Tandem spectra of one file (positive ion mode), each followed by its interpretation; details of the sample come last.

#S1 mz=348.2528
57.0706 (7, C4H9+), 71.0865 (3, C5H11+), 85.1012 (3, C6H13+), 95.0862 (4, C7H11+), 120.0809 (100, C8H10N+), 166.0862 (46, C9H12NO2+), 264.7318 (2), 303.3331 (3)
Assignment: C21H33NO3, seen as [M+H]+. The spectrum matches N-Dodecanoylphenylalanine, CCCCCCCCCCCC(=O)NC(Cc1ccccc1)C(=O)O (MSI level 2). The spectrum does not place double bonds or branches. Eluted at 5.9 min.

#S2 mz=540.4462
53.9509 (4), 57.0705 (31, C4H9+), 71.0861 (29, C5H11+), 73.0653 (5, C4H9O+), 74.0970 (32), 85.1016 (15, C6H13+), 89.0602 (100), 99.1171 (8, C7H15+), 117.0907 (5, C6H13O2+), 123.9638 (5), 133.0858 (42), 177.1119 (9), 196.0775 (5), 205.9052 (5), 213.0555 (4), 218.2634 (54), 269.3194 (5), 303.3308 (9)
Assignment: The ion is C28H62NO8+. Class: Organooxygen compounds. Confidence 0.94. Eluted at 5.9 min.

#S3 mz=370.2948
55.0548 (2), 57.0704 (3), 60.0451 (49, C2H6NO+), 67.0548 (5, C5H7+), 69.0704 (6, C5H9+), 74.0968 (2), 79.0547 (2), 81.0701 (3), 83.0858 (5, C6H11+), 88.0398 (15, C3H6NO2+), 93.0701 (2), 95.0857 (7, C7H11+), 97.1014 (5, C7H13+), 106.0502 (100, C3H8NO3+), 109.1012 (5, C8H13+), 121.1010 (3), 135.1167 (4), 218.9619 (6), 218.9885 (9), 247.2393 (2), 289.2847 (2)
Assignment: The ion is C21H40NO4+. Class: Carboxylic acids and derivatives. Confidence 1.00. Eluted at 6.0 min.

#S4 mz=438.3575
57.0706 (12, C4H9+), 74.0969 (100), 74.9724 (4), 109.1019 (4, C8H13+), 122.8643 (4), 125.1382 (4)
Assignment: The ion is C26H48NO4+. Confidence 0.95. Eluted at 5.8 min.

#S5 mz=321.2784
55.0550 (13, C4H7+), 57.0706 (14, C4H9+), 67.0549 (16, C5H7+), 69.0705 (57, C5H9+), 81.0703 (27, C6H9+), 83.0861 (21, C6H11+), 85.0654 (12, C5H9O+), 95.0859 (51, C7H11+), 97.1017 (18, C7H13+), 107.0859 (20, C8H11+), 109.1013 (100, C8H13+), 111.0806 (11, C7H11O+), 111.1169 (13, C8H15+), 121.1012 (32, C9H13+), 123.1171 (53, C9H15+), 135.1168 (12, C10H15+), 137.0962 (61, C9H13O+), 137.1328 (10, C10H17+), 139.1117 (23, C9H15O+), 149.1325 (33, C11H17+), 151.1116 (12, C10H15O+), 151.1477 (14, C11H19+), 163.1482 (13, C12H19+), 179.1436 (9, C12H19O+), 193.1588 (11, C13H21O+), 217.7698 (78), 303.3202 (11), 321.2793 (30, C21H37O2+ (precursor))
Assignment: The ion is C21H37O2+. Confidence 0.98. Eluted at 6.0 min.

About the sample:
Organisms in the study include: Botrytis cinerea, Bacillus subtilis
Instrument: Q Exactive HF
Method: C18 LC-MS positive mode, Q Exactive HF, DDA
Study: Botrytis-Bacillus - Interaction
Repository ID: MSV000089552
